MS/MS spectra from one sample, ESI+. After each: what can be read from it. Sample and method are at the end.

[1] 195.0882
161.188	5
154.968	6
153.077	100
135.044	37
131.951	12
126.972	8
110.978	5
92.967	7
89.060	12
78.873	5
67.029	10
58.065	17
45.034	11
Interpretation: Ion formula C8H11N4O2+; adduct and structure open. RT 329 s. Collision energy 30.
Assigned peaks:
153.077: C6H9N4O+ (loss of C2H2O)
67.029: C3H3N2+
58.065: C3H8N+
45.034: C2H5O+

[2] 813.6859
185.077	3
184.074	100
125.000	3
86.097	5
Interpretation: Lipid SM 42:2;O2 (C47H93N2O6P, [M+H]+); chains and positions are not fixed. RT 330 s. Collision energy 30.
Assigned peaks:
184.074: C5H15NO4P+
86.097: C5H12N+

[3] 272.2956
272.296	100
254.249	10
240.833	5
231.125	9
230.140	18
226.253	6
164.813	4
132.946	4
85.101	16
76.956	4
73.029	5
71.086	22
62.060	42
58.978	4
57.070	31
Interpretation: C17H38NO+; most likely C17H37NO as [M+H]+. No structure assigned. RT 331 s. Collision energy 30.
Candidates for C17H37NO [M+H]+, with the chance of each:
CCCCCCCCCCCCCC(C)NCCO (in silico) 17%
none of these 83%
Assigned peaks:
272.296: C17H38NO+ (precursor)
226.253: C15H32N+ (loss of C2H6O)
85.101: C6H13+
71.086: C5H11+
62.060: C2H8NO+
57.070: C4H9+

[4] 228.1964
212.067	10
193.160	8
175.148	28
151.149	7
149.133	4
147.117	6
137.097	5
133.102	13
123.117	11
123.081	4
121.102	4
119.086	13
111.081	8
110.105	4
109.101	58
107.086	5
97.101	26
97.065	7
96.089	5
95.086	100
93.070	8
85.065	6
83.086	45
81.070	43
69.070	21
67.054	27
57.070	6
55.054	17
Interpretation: Ion formula C13H26NO2+; adduct and structure open. Class: Fatty Acyls. RT 331 s. Collision energy 30.
Assigned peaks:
193.160: C13H21O+ (loss of H2O + NH3)
175.148: C13H19+ (loss of 2 H2O + NH3)
151.149: C11H19+ (loss of C2H7NO2)
147.117: C11H15+ (loss of C2H11NO2)
133.102: C10H13+ (loss of C3H13NO2)
123.117: C9H15+
123.081: C8H11O+
121.102: C9H13+
119.086: C9H11+
111.081: C7H11O+
109.101: C8H13+
107.086: C8H11+
97.101: C7H13+
97.065: C6H9O+
95.086: C7H11+
93.070: C7H9+
85.065: C5H9O+
83.086: C6H11+
81.070: C6H9+
69.070: C5H9+
67.054: C5H7+
57.070: C4H9+
55.054: C4H7+

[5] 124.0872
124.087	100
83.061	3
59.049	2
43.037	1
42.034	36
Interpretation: C6H10N3+; most likely C6H9N3 as [M+H]+. No structure assigned. RT 331 s. Collision energy 30.
Candidates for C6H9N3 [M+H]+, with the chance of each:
2,4,6-trimethyl-1,3,5-triazine, Cc1nc(C)nc(C)n1 43%
3,3'-Iminobispropanenitrile, N#CCCNCCC#N 10%
2,5-dimethylpyrimidin-4-amine, Cc1ncc(C)c(N)n1 3%
none of these 44%
Assigned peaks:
124.087: C6H10N3+ (precursor)
83.061: C4H7N2+ (loss of C2H3N)
42.034: C2H4N+ (loss of C4H6N2)

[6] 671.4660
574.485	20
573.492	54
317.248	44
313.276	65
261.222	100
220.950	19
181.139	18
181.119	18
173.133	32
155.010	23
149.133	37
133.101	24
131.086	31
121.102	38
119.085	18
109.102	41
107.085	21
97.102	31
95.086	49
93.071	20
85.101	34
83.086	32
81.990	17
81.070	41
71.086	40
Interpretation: C37H68O8P+; most likely C37H67O8P as [M+H]+. No structure assigned. Class: Glycerophospholipids. RT 332 s. Collision energy 30.
Assigned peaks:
317.248: C21H33O2+
261.222: C18H29O+
173.133: C13H17+
149.133: C11H17+
133.101: C10H13+
131.086: C10H11+
121.102: C9H13+
119.085: C9H11+
109.102: C8H13+
107.085: C8H11+
97.102: C7H13+
95.086: C7H11+
93.071: C7H9+
85.101: C6H13+
83.086: C6H11+
81.070: C6H9+
71.086: C5H11+

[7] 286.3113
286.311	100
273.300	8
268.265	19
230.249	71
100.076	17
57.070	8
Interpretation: Ion formula C18H40NO+; adduct and structure open. RT 332 s. Collision energy 30.
Assigned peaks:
286.311: C18H40NO+ (precursor)
230.249: C14H32NO+ (loss of C4H8)
57.070: C4H9+

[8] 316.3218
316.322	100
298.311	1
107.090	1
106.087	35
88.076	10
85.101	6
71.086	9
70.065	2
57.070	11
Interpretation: Ion formula C19H42NO2+; adduct and structure open. RT 333 s. Collision energy 30.
Assigned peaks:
316.322: C19H42NO2+ (precursor)
85.101: C6H13+
71.086: C5H11+
57.070: C4H9+

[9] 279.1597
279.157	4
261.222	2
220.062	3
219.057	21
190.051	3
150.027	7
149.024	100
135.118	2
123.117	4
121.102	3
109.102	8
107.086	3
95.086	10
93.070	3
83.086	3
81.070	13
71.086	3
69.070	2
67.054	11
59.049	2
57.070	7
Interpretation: Formula C16H22O4, ion [M+H]+. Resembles Dibutyl phthalate (CCCCOC(=O)c1ccccc1C(=O)OCCCC) but not peak for peak; possibly an isomer. The spectrum does not separate it from Diisobutyl phthalate (CC(C)COC(=O)c1ccccc1C(=O)OCC(C)C). Compound class: Benzene and substituted derivatives. RT 333 s. Collision energy 30.
Assigned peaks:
279.157: C16H23O4+ (precursor)
149.024: C8H5O3+
135.118: C10H15+
123.117: C9H15+
121.102: C9H13+
109.102: C8H13+
95.086: C7H11+
81.070: C6H9+
69.070: C5H9+
67.054: C5H7+
57.070: C4H9+

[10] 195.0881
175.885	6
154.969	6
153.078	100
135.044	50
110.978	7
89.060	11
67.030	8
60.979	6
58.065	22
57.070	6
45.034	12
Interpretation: Ion formula C8H11N4O2+; adduct and structure open. RT 333 s. Collision energy 30.
Assigned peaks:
153.078: C6H9N4O+ (loss of C2H2O)
67.030: C3H3N2+
58.065: C3H8N+
57.070: C4H9+
45.034: C2H5O+

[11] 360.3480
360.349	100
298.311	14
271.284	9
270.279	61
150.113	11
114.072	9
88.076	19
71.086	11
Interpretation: Ion formula C21H46NO3+; adduct and structure open. RT 333 s. Collision energy 30.
Assigned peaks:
360.349: C21H46NO3+ (precursor)
298.311: C19H40NO+ (loss of C2H6O2)
270.279: C17H36NO+ (loss of C4H10O2)
150.113: C6H16NO3+
88.076: C4H10NO+
71.086: C5H11+

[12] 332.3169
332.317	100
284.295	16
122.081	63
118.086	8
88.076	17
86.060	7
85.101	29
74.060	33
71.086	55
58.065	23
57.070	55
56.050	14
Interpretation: Ion formula C19H42NO3+; adduct and structure open. RT 334 s. Collision energy 30.
Assigned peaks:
332.317: C19H42NO3+ (precursor)
284.295: C18H38NO+ (loss of CH4O2)
122.081: C4H12NO3+
118.086: C5H12NO2+
88.076: C4H10NO+
86.060: C4H8NO+
85.101: C6H13+
74.060: C3H8NO+
71.086: C5H11+
58.065: C3H8N+
57.070: C4H9+
56.050: C3H6N+

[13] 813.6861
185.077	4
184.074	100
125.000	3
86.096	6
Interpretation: Lipid SM 42:2;O2 (C47H93N2O6P, [M+H]+); chains and positions are not fixed. RT 334 s. Collision energy 30.
Assigned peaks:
184.074: C5H15NO4P+
86.096: C5H12N+

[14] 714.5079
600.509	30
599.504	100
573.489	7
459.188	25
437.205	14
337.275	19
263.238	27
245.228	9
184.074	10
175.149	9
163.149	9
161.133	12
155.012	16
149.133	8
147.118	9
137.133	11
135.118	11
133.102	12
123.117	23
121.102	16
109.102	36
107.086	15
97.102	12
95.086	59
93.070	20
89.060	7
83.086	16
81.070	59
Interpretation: Ion formula C39H73NO8P+; adduct and structure open. Class: Glycerophospholipids. RT 334 s. Collision energy 30.
Assigned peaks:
573.489: C37H65O4+
337.275: C21H37O3+
263.238: C18H31O+
245.228: C18H29+
184.074: C5H15NO4P+
175.149: C13H19+
163.149: C12H19+
161.133: C12H17+
155.012: C3H8O5P+
149.133: C11H17+
147.118: C11H15+
137.133: C10H17+
135.118: C10H15+
133.102: C10H13+
123.117: C9H15+
121.102: C9H13+
109.102: C8H13+
107.086: C8H11+
97.102: C7H13+
95.086: C7H11+
93.070: C7H9+
83.086: C6H11+
81.070: C6H9+

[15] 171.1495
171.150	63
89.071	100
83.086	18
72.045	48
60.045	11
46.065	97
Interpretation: 3-Cyclohexyl-1,1-dimethylurea, CN(C)C(=O)NC1CCCCC1; C9H18N2O, [M+H]+. No standard was run. RT 334 s. Collision energy 30.
Candidates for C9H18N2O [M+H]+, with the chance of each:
3-Cyclohexyl-1,1-dimethylurea, CN(C)C(=O)NC1CCCCC1 91%
none of these 9%
Assigned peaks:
171.150: C9H19N2O+ (precursor)
89.071: C3H9N2O+ (loss of C6H10)
83.086: C6H11+ from *C1CCCCC1
72.045: C3H6NO+ (loss of C6H13N)
60.045: C2H6NO+
46.065: C2H8N+

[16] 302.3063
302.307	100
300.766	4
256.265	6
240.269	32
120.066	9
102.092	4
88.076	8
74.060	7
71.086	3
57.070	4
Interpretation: Ion formula C18H40NO2+; adduct and structure open. RT 335 s. Collision energy 30.
Assigned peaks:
302.307: C18H40NO2+ (precursor)
256.265: C16H34NO+ (loss of C2H6O)
240.269: C16H34N+ (loss of C2H6O2)
102.092: C5H12NO+
88.076: C4H10NO+
74.060: C3H8NO+
71.086: C5H11+
57.070: C4H9+

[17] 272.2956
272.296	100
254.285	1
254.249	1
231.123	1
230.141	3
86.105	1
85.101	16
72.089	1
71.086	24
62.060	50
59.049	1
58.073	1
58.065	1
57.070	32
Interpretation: C17H38NO+; most likely C17H37NO as [M+H]+. No structure assigned. RT 335 s. Collision energy 30.
Candidates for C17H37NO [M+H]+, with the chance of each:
CCCCCCCCCCCCCC(C)NCCO (in silico) 12%
2-pentadecoxyethanamine, CCCCCCCCCCCCCCCOCCN 10%
none of these 78%
Assigned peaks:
272.296: C17H38NO+ (precursor)
85.101: C6H13+
71.086: C5H11+
62.060: C2H8NO+
57.070: C4H9+

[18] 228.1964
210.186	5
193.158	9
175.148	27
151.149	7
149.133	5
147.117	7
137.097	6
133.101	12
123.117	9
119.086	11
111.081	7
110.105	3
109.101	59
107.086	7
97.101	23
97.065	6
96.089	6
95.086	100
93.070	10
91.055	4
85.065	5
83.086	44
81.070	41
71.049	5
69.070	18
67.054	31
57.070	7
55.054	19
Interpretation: Ion formula C13H26NO2+; adduct and structure open. RT 336 s. Collision energy 30.
Assigned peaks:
210.186: C13H24NO+ (loss of H2O)
193.158: C13H21O+ (loss of H2O + NH3)
175.148: C13H19+ (loss of 2 H2O + NH3)
151.149: C11H19+ (loss of C2H7NO2)
149.133: C11H17+ (loss of C2H9NO2)
147.117: C11H15+ (loss of C2H11NO2)
133.101: C10H13+ (loss of C3H13NO2)
123.117: C9H15+
119.086: C9H11+
111.081: C7H11O+
109.101: C8H13+
107.086: C8H11+
97.101: C7H13+
97.065: C6H9O+
95.086: C7H11+
93.070: C7H9+
85.065: C5H9O+
83.086: C6H11+
81.070: C6H9+
71.049: C4H7O+
69.070: C5H9+
67.054: C5H7+
57.070: C4H9+
55.054: C4H7+

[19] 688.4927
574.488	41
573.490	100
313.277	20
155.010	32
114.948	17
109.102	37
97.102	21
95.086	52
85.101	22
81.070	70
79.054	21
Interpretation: Ion formula C37H71NO8P+; adduct and structure open. Class: Glycerophospholipids. RT 336 s. Collision energy 30.
Assigned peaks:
313.277: C22H35N+•
155.010: C3H8O5P+
109.102: C8H13+
97.102: C7H13+
95.086: C7H11+
85.101: C6H13+
81.070: C6H9+
79.054: C6H7+

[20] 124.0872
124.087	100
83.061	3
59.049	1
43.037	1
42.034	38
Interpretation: C6H10N3+; most likely C6H9N3 as [M+H]+. No structure assigned. RT 336 s. Collision energy 30.
Candidates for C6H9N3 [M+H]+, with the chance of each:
2,4,6-trimethyl-1,3,5-triazine, Cc1nc(C)nc(C)n1 43%
3,3'-Iminobispropanenitrile, N#CCCNCCC#N 10%
2,5-dimethylpyrimidin-4-amine, Cc1ncc(C)c(N)n1 3%
none of these 44%
Assigned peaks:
124.087: C6H10N3+ (precursor)
83.061: C4H7N2+ (loss of C2H3N)
42.034: C2H4N+ (loss of C4H6N2)

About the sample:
MS platform: Thermo Orbitrap Exploris 120
Run details: group: thermophile; treatment: thermophilic isolate inoculated, 55 C for 48 hours; method: positive ion mode; strain: isolate DR1; material: sterilized milk culture; chromatography: Reversed phase; ACQUITY UPLC HSS T3 (150 x 2.1mm,1.8um)
Study: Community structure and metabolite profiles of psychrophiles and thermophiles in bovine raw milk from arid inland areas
